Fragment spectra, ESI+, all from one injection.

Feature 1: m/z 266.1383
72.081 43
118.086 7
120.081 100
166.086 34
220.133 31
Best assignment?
Composition C14H20NO4+; not identified further. Class: Carboxylic acids and derivatives. Estimated probability 0.99. Observed at 163 s.
Assigned peaks: 220.133 = C13H18NO2+; 166.086 = C9H12NO2+; 120.081 = C8H10N+; 118.086 = C5H12NO2+; 72.081 = C4H10N+

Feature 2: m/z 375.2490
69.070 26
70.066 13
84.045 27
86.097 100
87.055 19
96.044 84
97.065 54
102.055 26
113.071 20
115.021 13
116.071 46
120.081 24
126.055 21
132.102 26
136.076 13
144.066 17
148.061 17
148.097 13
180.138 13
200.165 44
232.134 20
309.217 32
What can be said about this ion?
Ion C18H35N2O6+; neutral C18H34N2O6, RDBE 3; structure open. Observed at 158 s.
Assigned peaks: 309.217 = C17H29N2O3+; 200.165 = C11H22NO2+; 180.138 = C11H18NO+; 148.097 = C6H14NO3+; 148.061 = C5H10NO4+; 144.066 = C6H10NO3+; 136.076 = C8H10NO+; 132.102 = C6H14NO2+; 126.055 = C6H8NO2+; 120.081 = C8H10N+; 116.071 = C5H10NO2+; 113.071 = C5H9N2O+; 102.055 = C4H8NO2+; 97.065 = C6H9O+; 96.044 = C5H6NO+; 87.055 = C3H7N2O+; 86.097 = C5H12N+; 84.045 = C4H6NO+; 70.066 = C4H8N+; 69.070 = C5H9+

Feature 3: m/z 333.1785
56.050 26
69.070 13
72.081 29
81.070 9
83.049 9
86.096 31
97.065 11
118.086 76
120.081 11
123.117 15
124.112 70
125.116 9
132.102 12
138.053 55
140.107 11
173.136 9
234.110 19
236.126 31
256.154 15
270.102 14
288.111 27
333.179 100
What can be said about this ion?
Likely formula C16H26N2O4 ([M+Na]+, ion C16H26N2NaO4+). Estimated probability 0.97. Observed at 163 s.
Assigned peaks: 333.179 = C16H26N2NaO4+ (precursor); 256.154 = C13H22NO4+; 236.126 = C11H19NNaO3+; 234.110 = C11H17NNaO3+; 140.107 = C8H14NO+; 138.053 = C5H9NNaO2+; 132.102 = C6H14NO2+; 124.112 = C8H14N+; 123.117 = C9H15+; 120.081 = C8H10N+; 118.086 = C5H12NO2+; 97.065 = C6H9O+; 86.096 = C5H12N+; 83.049 = C5H7O+; 81.070 = C6H9+; 72.081 = C4H10N+; 69.070 = C5H9+; 56.050 = C3H6N+

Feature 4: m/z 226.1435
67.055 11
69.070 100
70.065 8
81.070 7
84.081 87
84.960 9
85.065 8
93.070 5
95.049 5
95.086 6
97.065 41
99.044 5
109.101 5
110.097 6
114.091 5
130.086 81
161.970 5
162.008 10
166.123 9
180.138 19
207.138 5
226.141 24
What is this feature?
Likely formula C12H19NO3 ([M+H]+, ion C12H20NO3+). Estimated probability 0.85. Observed at 168 s.
Assigned peaks: 180.138 = C11H18NO+; 166.123 = C10H16NO+; 130.086 = C6H12NO2+; 114.091 = C6H12NO+; 110.097 = C7H12N+; 109.101 = C8H13+; 99.044 = C5H7O2+; 97.065 = C6H9O+; 95.086 = C7H11+; 95.049 = C6H7O+; 93.070 = C7H9+; 85.065 = C5H9O+; 84.081 = C5H10N+; 81.070 = C6H9+; 70.065 = C4H8N+; 69.070 = C5H9+; 67.055 = C5H7+

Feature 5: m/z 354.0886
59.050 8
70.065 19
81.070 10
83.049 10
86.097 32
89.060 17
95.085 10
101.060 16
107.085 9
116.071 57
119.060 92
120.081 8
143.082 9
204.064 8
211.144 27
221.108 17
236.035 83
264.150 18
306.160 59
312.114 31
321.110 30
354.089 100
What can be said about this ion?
Likely formula C16H14F3N3OS ([M+H]+, ion C16H15F3N3OS+). Estimated probability 1.00. Observed at 165 s.
Assigned peaks: 354.089 = C16H15F3N3OS+ (precursor); 321.110 = C16H14F3N3O+•; 204.064 = C9H9F3NO+; 120.081 = C8H10N+; 119.060 = C7H7N2+; 107.085 = C8H11+; 95.085 = C7H11+; 86.097 = C5H12N+; 83.049 = C5H7O+; 81.070 = C6H9+; 70.065 = C4H8N+; 59.050 = C3H7O+
Possible structures for C16H14F3N3OS [M+H]+ (probability): Cc1c(OCC(F)(F)F)ccnc1CSc1nc2ccccc2[nH]1, p=47%; Cc1cnc(CSc2nc3ccccc3[nH]2)cc1OCC(F)(F)F, p=6%; something else, p=47%

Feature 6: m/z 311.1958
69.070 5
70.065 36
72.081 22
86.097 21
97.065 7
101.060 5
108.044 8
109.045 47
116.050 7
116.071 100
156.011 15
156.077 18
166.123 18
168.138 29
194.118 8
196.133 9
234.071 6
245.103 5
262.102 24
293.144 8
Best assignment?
Likely formula C16H26N2O4 ([M+H]+, ion C16H27N2O4+). Estimated probability 0.96. Observed at 161 s.
Assigned peaks: 196.133 = C11H18NO2+; 194.118 = C11H16NO2+; 168.138 = C10H18NO+; 166.123 = C10H16NO+; 116.071 = C5H10NO2+; 116.050 = C8H6N+; 108.044 = C6H6NO+; 101.060 = C5H9O2+; 97.065 = C6H9O+; 86.097 = C5H12N+; 72.081 = C4H10N+; 70.065 = C4H8N+; 69.070 = C5H9+
Possible structures for C16H26N2O4 [M+H]+ (probability): CCCC=CC(=O)NC(C(=O)N1CCCC1C(=O)O)C(C)C (in silico), p=11%; something else, p=89%

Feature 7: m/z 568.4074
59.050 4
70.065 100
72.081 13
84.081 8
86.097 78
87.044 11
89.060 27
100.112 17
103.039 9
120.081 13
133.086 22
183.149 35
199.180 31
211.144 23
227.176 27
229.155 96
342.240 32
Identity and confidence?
Likely formula C29H53N5O6 ([M+H]+, ion C29H54N5O6+). Estimated probability 0.94. Observed at 162 s.
Assigned peaks: 342.240 = C17H32N3O4+; 229.155 = C11H21N2O3+; 227.176 = C12H23N2O2+; 211.144 = C11H19N2O2+; 199.180 = C11H23N2O+; 183.149 = C10H19N2O+; 120.081 = C8H10N+; 103.039 = C4H7O3+; 100.112 = C6H14N+; 87.044 = C4H7O2+; 86.097 = C5H12N+; 84.081 = C5H10N+; 72.081 = C4H10N+; 70.065 = C4H8N+; 59.050 = C3H7O+

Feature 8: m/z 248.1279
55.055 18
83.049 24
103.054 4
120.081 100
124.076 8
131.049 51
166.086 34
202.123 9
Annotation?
Likely formula C14H17NO3 ([M+H]+, ion C14H18NO3+). Class: Carboxylic acids and derivatives. Estimated probability 0.98. Observed at 167 s.
Assigned peaks: 202.123 = C13H16NO+; 166.086 = C9H12NO2+; 131.049 = C9H7O+; 124.076 = C7H10NO+; 120.081 = C8H10N+; 103.054 = C8H7+; 83.049 = C5H7O+; 55.055 = C4H7+
Possible structures for C14H17NO3 [M+H]+ (probability): 2-(pent-2-enoylamino)-3-phenylpropanoic acid, CCC=CC(=O)NC(Cc1ccccc1)C(=O)O (in silico), p=9%; 2-(3-methylbut-2-enoylamino)-3-phenylpropanoic acid, CC(C)=CC(=O)NC(Cc1ccccc1)C(=O)O, p=5%; something else, p=86%

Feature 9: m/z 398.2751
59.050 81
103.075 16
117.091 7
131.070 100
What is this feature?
Likely formula C18H36O8 ([M+NH4]+, ion C18H40NO8+). Estimated probability 0.99. Observed at 167 s.
Assigned peaks: 131.070 = C6H11O3+; 117.091 = C6H13O2+; 103.075 = C5H11O2+; 59.050 = C3H7O+
Possible structures for C18H36O8 [M+NH4]+ (probability): CC(O)COC(C)COC(C)COC(C)COC(C)COC(C)C(=O)O (in silico), p=20%; CC(O)COC(C)COC(C)COC(C)C(=O)OC(C)COC(C)CO, p=3%; something else, p=77%

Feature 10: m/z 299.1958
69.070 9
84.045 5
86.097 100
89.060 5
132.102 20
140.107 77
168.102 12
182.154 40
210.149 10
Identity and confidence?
Likely formula C15H26N2O4 ([M+H]+, ion C15H27N2O4+). Estimated probability 0.91. Observed at 162 s.
Assigned peaks: 210.149 = C12H20NO2+; 182.154 = C11H20NO+; 168.102 = C9H14NO2+; 140.107 = C8H14NO+; 132.102 = C6H14NO2+; 86.097 = C5H12N+; 84.045 = C4H6NO+; 69.070 = C5H9+

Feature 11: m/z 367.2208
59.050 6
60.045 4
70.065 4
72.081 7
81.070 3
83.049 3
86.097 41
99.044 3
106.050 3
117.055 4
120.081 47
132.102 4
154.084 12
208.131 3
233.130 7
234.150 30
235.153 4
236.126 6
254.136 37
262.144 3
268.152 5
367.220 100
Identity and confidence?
Likely formula C17H32N2O5 ([M+Na]+, ion C17H32N2NaO5+). Estimated probability 0.99. Observed at 159 s.
Assigned peaks: 367.220 = C17H32N2NaO5+ (precursor); 268.152 = C12H23NNaO4+; 262.144 = C15H20NO3+; 254.136 = C11H21NNaO4+; 236.126 = C11H19NNaO3+; 234.150 = C14H20NO2+; 208.131 = C10H19NNaO2+; 154.084 = C6H13NNaO2+; 132.102 = C6H14NO2+; 120.081 = C8H10N+; 117.055 = C5H9O3+; 106.050 = C3H8NO3+; 99.044 = C5H7O2+; 86.097 = C5H12N+; 83.049 = C5H7O+; 81.070 = C6H9+; 72.081 = C4H10N+; 70.065 = C4H8N+; 60.045 = C2H6NO+; 59.050 = C3H7O+

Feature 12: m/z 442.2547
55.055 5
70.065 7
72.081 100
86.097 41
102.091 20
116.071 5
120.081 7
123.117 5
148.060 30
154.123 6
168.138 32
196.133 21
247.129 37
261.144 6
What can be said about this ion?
Likely formula C21H35N3O7 ([M+H]+, ion C21H36N3O7+). Estimated probability 0.96. Observed at 157 s.
Assigned peaks: 261.144 = C11H21N2O5+; 247.129 = C10H19N2O5+; 196.133 = C11H18NO2+; 168.138 = C10H18NO+; 154.123 = C9H16NO+; 148.060 = C5H10NO4+; 123.117 = C9H15+; 120.081 = C8H10N+; 116.071 = C5H10NO2+; 102.091 = C5H12NO+; 86.097 = C5H12N+; 72.081 = C4H10N+; 70.065 = C4H8N+; 55.055 = C4H7+

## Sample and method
Source given for the study: environmental samples
Instrument: Q Exactive
Study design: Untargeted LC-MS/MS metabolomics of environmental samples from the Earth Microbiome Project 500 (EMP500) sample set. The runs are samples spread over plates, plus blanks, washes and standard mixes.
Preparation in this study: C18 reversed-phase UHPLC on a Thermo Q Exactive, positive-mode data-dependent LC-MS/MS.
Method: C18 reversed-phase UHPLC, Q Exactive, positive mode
Title: EMP 500 Metabolomics
Tags: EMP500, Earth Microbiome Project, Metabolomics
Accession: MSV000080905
